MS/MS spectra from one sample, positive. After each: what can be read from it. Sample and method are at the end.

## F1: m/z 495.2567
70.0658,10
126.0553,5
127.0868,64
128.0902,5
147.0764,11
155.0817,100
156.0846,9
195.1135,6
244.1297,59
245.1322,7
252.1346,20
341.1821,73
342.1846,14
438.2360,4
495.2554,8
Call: Likely formula C22H34N6O7 ([M+H]+, ion C22H35N6O7+). (p = 1.00). Retention time: 36 s.
Ranked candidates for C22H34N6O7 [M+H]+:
- NCC(=O)N1CCCC1C(=O)N1CCCC1C(=O)N1CCCC1C(=O)NC(CCC(N)=O)C(=O)O (in silico): 23%
- not listed: 77%
Fragment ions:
- 70.0658 C4H8N+
- 126.0553 C6H8NO2+
- 127.0868 C6H11N2O+
- 147.0764 C5H11N2O3+
- 155.0817 C7H11N2O2+
- 195.1135 C10H15N2O2+
- 244.1297 C10H18N3O4+
- 252.1346 C12H18N3O3+
- 341.1821 C15H25N4O5+
- 438.2360 C20H32N5O6+ (C2H3NO lost)
- 495.2554 C22H35N6O7+ precursor

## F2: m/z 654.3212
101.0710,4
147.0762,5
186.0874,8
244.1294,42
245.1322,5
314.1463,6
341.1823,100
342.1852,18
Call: Likely formula C27H43N9O10 ([M+H]+, ion C27H44N9O10+). (p = 0.98). Retention time: 55 s.
Ranked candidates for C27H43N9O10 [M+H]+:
- NCC(=O)NC(CCC(N)=O)C(=O)NC(CCC(N)=O)C(=O)N1CCCC1C(=O)N1CCCC1C(=O)NC(CCC(N)=O)C(=O)O (in silico): 13%
- not listed: 87%
Fragment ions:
- 101.0710 C4H9N2O+
- 147.0762 C5H11N2O3+
- 186.0874 C7H12N3O3+
- 244.1294 C10H18N3O4+

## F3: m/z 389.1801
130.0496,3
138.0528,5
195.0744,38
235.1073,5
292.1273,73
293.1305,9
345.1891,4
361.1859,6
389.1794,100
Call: Likely formula C17H26N4O5 ([M+Na]+, ion C17H26N4NaO5+). (p = 0.94). Retention time: 42 s.
Ranked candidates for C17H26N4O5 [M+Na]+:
- NCC(=O)N1CCCC1C(=O)N1CCCC1C(=O)N1CCCC1C(=O)O: 53%
- not listed: 47%
Fragment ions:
- 130.0496 C5H8NO3+
- 138.0528 C5H9NNaO2+
- 195.0744 C7H12N2NaO3+
- 235.1073 C12H15N2O3+
- 292.1273 C12H19N3NaO4+ (C5H7NO lost)
- 345.1891 C16H26N4NaO3+ (CO2 lost)
- 361.1859 C16H26N4NaO4+ (CO lost)
- 389.1794 C17H26N4NaO5+ precursor

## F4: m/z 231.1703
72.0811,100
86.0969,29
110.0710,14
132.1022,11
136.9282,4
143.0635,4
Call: Likely formula C11H22N2O3 ([M+H]+, ion C11H23N2O3+). (p = 0.93). Retention time: 89 s.
Fragment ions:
- 72.0811 C4H10N+
- 86.0969 C5H12N+
- 132.1022 C6H14NO2+ (C5H9NO lost)

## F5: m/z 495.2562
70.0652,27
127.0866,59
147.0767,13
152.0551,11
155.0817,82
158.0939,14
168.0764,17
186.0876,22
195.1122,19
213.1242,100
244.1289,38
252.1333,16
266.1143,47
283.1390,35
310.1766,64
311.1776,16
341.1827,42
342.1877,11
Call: Likely formula C22H34N6O7 ([M+H]+, ion C22H35N6O7+). (p = 0.97). Retention time: 101 s.
Ranked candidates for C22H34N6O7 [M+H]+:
- NC(=O)CCC(N)C(=O)NCC(=O)N1CCCC1C(=O)N1CCCC1C(=O)N1CCCC1C(=O)O (in silico): 7%
- NCC(=O)NC(CCC(N)=O)C(=O)N1CCCC1C(=O)N1CCCC1C(=O)N1CCCC1C(=O)O (in silico): 6%
- not listed: 87%
Fragment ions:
- 70.0652 C4H8N+
- 127.0866 C6H11N2O+
- 147.0767 C5H11N2O3+
- 152.0551 C4H10NO5+
- 155.0817 C7H11N2O2+
- 168.0764 C7H10N3O2+
- 186.0876 C7H12N3O3+
- 195.1122 C8H13N5O+•
- 213.1242 C10H17N2O3+
- 244.1289 C10H18N3O4+
- 266.1143 C12H16N3O4+
- 310.1766 C15H24N3O4+
- 341.1827 C15H25N4O5+

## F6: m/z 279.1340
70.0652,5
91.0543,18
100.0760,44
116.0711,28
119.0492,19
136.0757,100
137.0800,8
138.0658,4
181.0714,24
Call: Likely formula C14H18N2O4 ([M+H]+, ion C14H19N2O4+). (p = 0.88). Retention time: 90 s.
Ranked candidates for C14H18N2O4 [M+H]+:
- tyrosyl-proline, NC(Cc1ccc(O)cc1)C(=O)N1CCCC1C(=O)O: 12%
- not listed: 88%
Fragment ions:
- 70.0652 C4H8N+
- 91.0543 C7H7+
- 100.0760 C5H10NO+
- 116.0711 C5H10NO2+
- 119.0492 C8H7O+
- 136.0757 C8H10NO+

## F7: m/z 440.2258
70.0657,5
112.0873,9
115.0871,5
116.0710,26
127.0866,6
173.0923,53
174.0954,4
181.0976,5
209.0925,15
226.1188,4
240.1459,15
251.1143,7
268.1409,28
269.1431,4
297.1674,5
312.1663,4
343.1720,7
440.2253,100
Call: Likely formula C18H29N7O6 ([M+H]+, ion C18H30N7O6+). (p = 0.99). Retention time: 65 s.
Ranked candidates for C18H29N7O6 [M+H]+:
- N=C(N)NCCCC(NC(=O)C1CCC(=O)N1)C(=O)NCC(=O)N1CCCC1C(=O)O (in silico): 21%
- not listed: 79%
Fragment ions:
- 70.0657 C4H8N+
- 112.0873 C5H10N3+
- 115.0871 C5H11N2O+
- 116.0710 C5H10NO2+
- 127.0866 C6H11N2O+
- 173.0923 C7H13N2O3+
- 181.0976 C9H13N2O2+
- 209.0925 C10H13N2O3+
- 226.1188 C10H16N3O3+
- 251.1143 C11H15N4O3+
- 268.1409 C11H18N5O3+
- 297.1674 C12H21N6O3+
- 312.1663 C13H22N5O4+
- 343.1720 C13H23N6O5+ (C5H7NO lost)
- 440.2253 C18H30N7O6+ precursor

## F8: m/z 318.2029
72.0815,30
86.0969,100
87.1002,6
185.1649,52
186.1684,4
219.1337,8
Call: Likely formula C14H27N3O5 ([M+H]+, ion C14H28N3O5+). (p = 0.98). Retention time: 53 s.
Ranked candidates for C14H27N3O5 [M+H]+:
- Val-Ile-Ser, CCC(C)C(NC(=O)C(N)C(C)C)C(=O)NC(CO)C(=O)O: 13%
- Val-Leu-Ser, CC(C)CC(NC(=O)C(N)C(C)C)C(=O)NC(CO)C(=O)O: 6%
- Ile-Val-Ser, CCC(C)C(N)C(=O)NC(C(=O)NC(CO)C(=O)O)C(C)C: 6%
- Leu-Val-Ser, CC(C)CC(N)C(=O)NC(C(=O)NC(CO)C(=O)O)C(C)C: 3%
- not listed: 72%
Fragment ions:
- 72.0815 C4H10N+
- 86.0969 C5H12N+
- 185.1649 C10H21N2O+
- 219.1337 C9H19N2O4+ (C5H9NO lost)

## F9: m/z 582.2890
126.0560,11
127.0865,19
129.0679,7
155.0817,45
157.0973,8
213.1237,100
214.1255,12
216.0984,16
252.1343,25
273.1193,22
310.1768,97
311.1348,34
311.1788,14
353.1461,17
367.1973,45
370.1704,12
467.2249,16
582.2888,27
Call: Likely formula C25H39N7O9 ([M+H]+, ion C25H40N7O9+). (p = 0.94). Retention time: 73 s.
Ranked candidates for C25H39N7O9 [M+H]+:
- NC(=O)CCC(NC(=O)C(N)CO)C(=O)NCC(=O)N1CCCC1C(=O)N1CCCC1C(=O)N1CCCC1C(=O)O (in silico): 22%
- not listed: 78%
Fragment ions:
- 126.0560 C6H8NO2+
- 127.0865 C6H11N2O+
- 155.0817 C7H11N2O2+
- 157.0973 C7H13N2O2+
- 213.1237 C10H17N2O3+
- 216.0984 C8H14N3O4+
- 252.1343 C12H18N3O3+
- 353.1461 C15H21N4O6+
- 467.2249 C20H31N6O7+
- 582.2888 C25H40N7O9+ precursor

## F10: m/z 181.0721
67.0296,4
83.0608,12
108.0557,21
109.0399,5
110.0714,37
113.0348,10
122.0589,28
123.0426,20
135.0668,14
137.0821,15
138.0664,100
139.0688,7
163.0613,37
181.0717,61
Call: C7H8N4O2, seen as [M+H]+. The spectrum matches Theobromine, Cn1cnc2c1c(=O)[nH]c(=O)n2C (MSI level 2). Stereochemistry is not determined. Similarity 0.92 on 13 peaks. Retention time: 89 s.
Fragment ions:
- 67.0296 C3H3N2+
- 83.0608 C4H7N2+ (C3H2N2O2 lost)
- 108.0557 C5H6N3+ (C2H3NO2 lost)
- 109.0399 C5H5N2O+ (C2H4N2O lost)
- 110.0714 C5H8N3+ (C2HNO2 lost)
- 113.0348 C4H5N2O2+ (C3H4N2 lost)
- 122.0589 C5H6N4+•
- 123.0426 C5H5N3O+•
- 135.0668 C6H7N4+ (CH2O2 lost)
- 137.0821 C6H9N4+ (CO2 lost)
- 138.0664 C6H8N3O+ (HNCO lost)
- 163.0613 C7H7N4O+ (H2O lost)
- 181.0717 C7H9N4O2+ precursor

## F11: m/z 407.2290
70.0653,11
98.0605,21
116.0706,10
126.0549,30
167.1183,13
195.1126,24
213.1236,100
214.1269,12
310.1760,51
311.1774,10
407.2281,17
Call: Likely formula C20H30N4O5 ([M+H]+, ion C20H31N4O5+). (p = 0.99). Retention time: 80 s.
Ranked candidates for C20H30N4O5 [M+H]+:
- O=C(O)C1CCCN1C(=O)C1CCCN1C(=O)C1CCCN1C(=O)C1CCCN1 (in silico): 22%
- O=C(OC(=O)C1CCCN1C(=O)C1CCCN1)C1CCCN1C(=O)C1CCCN1: 4%
- not listed: 74%
Fragment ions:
- 70.0653 C4H8N+
- 98.0605 C5H8NO+
- 116.0706 C5H10NO2+
- 126.0549 C6H8NO2+
- 167.1183 C9H15N2O+
- 195.1126 C10H15N2O2+
- 213.1236 C10H17N2O3+
- 310.1760 C15H24N3O4+ (C5H7NO lost)
- 407.2281 C20H31N4O5+ precursor

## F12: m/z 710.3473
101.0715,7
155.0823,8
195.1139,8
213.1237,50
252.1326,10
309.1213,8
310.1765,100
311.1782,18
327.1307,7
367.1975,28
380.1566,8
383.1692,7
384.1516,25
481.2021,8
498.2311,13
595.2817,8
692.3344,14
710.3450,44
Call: Level 4: C39H44FN7O5 | [M+H]+. Retention time: 96 s.
Fragment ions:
- 101.0715 C4H9N2O+
- 213.1237 C10H17N2O3+
- 309.1213 C13H17N4O5+
- 310.1765 C15H24N3O4+
- 327.1307 C22H16FN2+
- 367.1975 C17H27N4O5+
- 380.1566 C25H19FN3+
- 692.3344 C39H43FN7O4+ (H2O lost)
- 710.3450 C39H45FN7O5+ precursor

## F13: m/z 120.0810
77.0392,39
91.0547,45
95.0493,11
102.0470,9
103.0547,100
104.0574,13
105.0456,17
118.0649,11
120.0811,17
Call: Composition C8H10N+; not identified further. (p = 1.00). Retention time: 43 s.
Fragment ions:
- 77.0392 C6H5+ (C2H5N lost)
- 91.0547 C7H7+ (CH3N lost)
- 103.0547 C8H7+ (NH3 lost)
- 120.0811 C8H10N+ precursor

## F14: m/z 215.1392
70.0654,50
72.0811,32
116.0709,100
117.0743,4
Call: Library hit: Valylproline; C10H18N2O3; [M+H]+; C1CCC(C(=O)O)N1C(=O)C(N)C(C)C. Retention time: 41 s.
Fragment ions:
- 70.0654 C4H8N+ pyrrolinium (proline/pyrrolidine immonium)
- 72.0811 C4H10N+ valine immonium
- 116.0709 C5H10NO2+ (*N1CCCC1C(=O)O)

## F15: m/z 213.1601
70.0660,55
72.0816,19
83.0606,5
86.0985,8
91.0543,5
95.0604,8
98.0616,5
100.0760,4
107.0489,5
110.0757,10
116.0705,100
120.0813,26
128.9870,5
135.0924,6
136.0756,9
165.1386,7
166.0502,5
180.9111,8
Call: Composition C11H21N2O2+; not identified further. Class: Carboxylic acids and derivatives. (p = 0.99). Retention time: 55 s.
Fragment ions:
- 70.0660 C4H8N+
- 72.0816 C4H10N+
- 83.0606 C4H7N2+
- 91.0543 C7H7+
- 95.0604 C5H7N2+
- 100.0760 C5H10NO+
- 107.0489 C7H7O+
- 116.0705 C5H10NO2+ (C6H11N lost)
- 120.0813 C8H10N+ (C3H11NO2 lost)
- 135.0924 C8H11N2+ (C3H10O2 lost)
- 136.0756 C8H10NO+ (C3H11NO lost)
- 165.1386 C10H17N2+ (CH4O2 lost)

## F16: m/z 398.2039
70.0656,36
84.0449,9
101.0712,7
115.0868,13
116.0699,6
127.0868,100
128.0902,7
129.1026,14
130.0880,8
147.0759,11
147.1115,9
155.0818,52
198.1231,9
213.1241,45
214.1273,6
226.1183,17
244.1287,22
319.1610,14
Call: Likely formula C17H27N5O6 ([M+H]+, ion C17H28N5O6+). (p = 0.93). Retention time: 32 s.
Ranked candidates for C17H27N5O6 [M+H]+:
- NCC(=O)N1CCCC1C(=O)N1CCCC1C(=O)NC(CCC(N)=O)C(=O)O (in silico): 17%
- CC(NC(=O)C1CCCN1C(=O)CN)C(=O)NCC(=O)N1CCCC1C(=O)O: 8%
- not listed: 75%
Fragment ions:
- 70.0656 C4H8N+
- 84.0449 C4H6NO+
- 101.0712 C4H9N2O+
- 115.0868 C5H11N2O+
- 127.0868 C6H11N2O+
- 129.1026 C6H13N2O+
- 147.0759 C5H11N2O3+
- 155.0818 C7H11N2O2+
- 213.1241 C10H17N2O3+
- 226.1183 C10H16N3O3+
- 244.1287 C10H18N3O4+
- 319.1610 C12H23N4O6+ (C5H5N lost)

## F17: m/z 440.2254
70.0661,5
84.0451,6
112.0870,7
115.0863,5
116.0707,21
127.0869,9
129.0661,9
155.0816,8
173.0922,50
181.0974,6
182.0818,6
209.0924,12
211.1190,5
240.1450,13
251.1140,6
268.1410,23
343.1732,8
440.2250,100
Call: Likely formula C18H29N7O6 ([M+H]+, ion C18H30N7O6+). Class: Polypeptides. (p = 0.96). Retention time: 60 s.
Ranked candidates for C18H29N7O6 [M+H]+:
- N=C(N)NCCCC(NC(=O)C1CCC(=O)N1)C(=O)NCC(=O)N1CCCC1C(=O)O (in silico): 21%
- not listed: 79%
Fragment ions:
- 70.0661 C4H8N+
- 84.0451 C4H6NO+
- 112.0870 C5H10N3+
- 115.0863 C5H11N2O+
- 116.0707 C5H10NO2+
- 127.0869 C6H11N2O+
- 129.0661 C5H9N2O2+
- 155.0816 C7H11N2O2+
- 173.0922 C7H13N2O3+
- 181.0974 C9H13N2O2+
- 182.0818 C9H12NO3+
- 209.0924 C10H13N2O3+
- 251.1140 C11H15N4O3+
- 268.1410 C11H18N5O3+
- 343.1732 C13H23N6O5+ (C5H7NO lost)
- 440.2250 C18H30N7O6+ precursor

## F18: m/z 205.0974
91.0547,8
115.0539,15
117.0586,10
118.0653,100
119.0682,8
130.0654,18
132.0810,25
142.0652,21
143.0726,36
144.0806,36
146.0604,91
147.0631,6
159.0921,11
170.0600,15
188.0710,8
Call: Tryptophan, C11H12N2O2, [M+H]+, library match (level 2). SMILES NC(Cc1c[nH]c2ccccc12)C(=O)O Stereochemistry is not determined. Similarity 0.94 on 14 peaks. Retention time: 94 s.
Fragment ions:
- 91.0547 C7H7+
- 115.0539 C9H7+ (C2H6N2O2 lost)
- 117.0586 C8H7N+•
- 118.0653 C8H8N+ (*c1c[nH]c2ccccc12)
- 130.0654 C9H8N+ indolylmethyl (quinolinium)
- 132.0810 C9H10N+ (*Cc1c[nH]c2ccccc12)
- 142.0652 C10H8N+ (CH5NO2 lost)
- 143.0726 C10H9N+•
- 144.0806 C10H10N+ (CH3NO2 lost)
- 146.0604 C9H8NO+ (C2H5NO lost)
- 159.0921 C10H11N2+ tryptophan immonium
- 170.0600 C11H8NO+ (H2O + NH3 lost)
- 188.0710 C11H10NO2+ (NH3 lost)

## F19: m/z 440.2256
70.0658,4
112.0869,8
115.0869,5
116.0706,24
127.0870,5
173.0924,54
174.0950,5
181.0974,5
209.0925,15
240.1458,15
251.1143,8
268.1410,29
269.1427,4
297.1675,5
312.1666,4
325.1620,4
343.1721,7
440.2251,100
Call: Likely formula C18H29N7O6 ([M+H]+, ion C18H30N7O6+). Class: Polypeptides. (p = 0.99). Retention time: 64 s.
Ranked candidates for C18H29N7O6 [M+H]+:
- N=C(N)NCCCC(NC(=O)C1CCC(=O)N1)C(=O)NCC(=O)N1CCCC1C(=O)O (in silico): 21%
- not listed: 79%
Fragment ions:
- 70.0658 C4H8N+
- 112.0869 C5H10N3+
- 115.0869 C5H11N2O+
- 116.0706 C5H10NO2+
- 127.0870 C6H11N2O+
- 173.0924 C7H13N2O3+
- 181.0974 C9H13N2O2+
- 209.0925 C10H13N2O3+
- 251.1143 C11H15N4O3+
- 268.1410 C11H18N5O3+
- 297.1675 C12H21N6O3+
- 312.1666 C13H22N5O4+
- 325.1620 C13H21N6O4+
- 343.1721 C13H23N6O5+ (C5H7NO lost)
- 440.2251 C18H30N7O6+ precursor

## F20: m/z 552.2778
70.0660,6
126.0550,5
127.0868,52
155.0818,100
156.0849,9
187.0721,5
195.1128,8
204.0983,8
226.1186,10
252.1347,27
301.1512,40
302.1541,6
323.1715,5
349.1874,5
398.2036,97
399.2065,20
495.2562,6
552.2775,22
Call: Likely formula C24H37N7O8 ([M+H]+, ion C24H38N7O8+). Class: Polypeptides. (p = 0.98). Retention time: 43 s.
Ranked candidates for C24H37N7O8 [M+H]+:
- NCC(=O)N1CCCC1C(=O)N1CCCC1C(=O)N1CCCC1C(=O)NC(CCC(N)=O)C(=O)NCC(=O)O (in silico): 22%
- not listed: 78%
Fragment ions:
- 70.0660 C4H8N+
- 126.0550 C6H8NO2+
- 127.0868 C6H11N2O+
- 155.0818 C7H11N2O2+
- 187.0721 C7H11N2O4+
- 195.1128 C10H15N2O2+
- 204.0983 C7H14N3O4+
- 226.1186 C10H16N3O3+
- 252.1347 C12H18N3O3+
- 301.1512 C12H21N4O5+
- 398.2036 C17H28N5O6+
- 495.2562 C22H35N6O7+ (C2H3NO lost)
- 552.2775 C24H38N7O8+ precursor

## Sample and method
Species: Homo sapiens
Acquired on: maXis
Run details: treatment: before tooth brushing; extract: methanol; time: time point 1; material: saliva
Study: SEED - Saliva Metabolomics
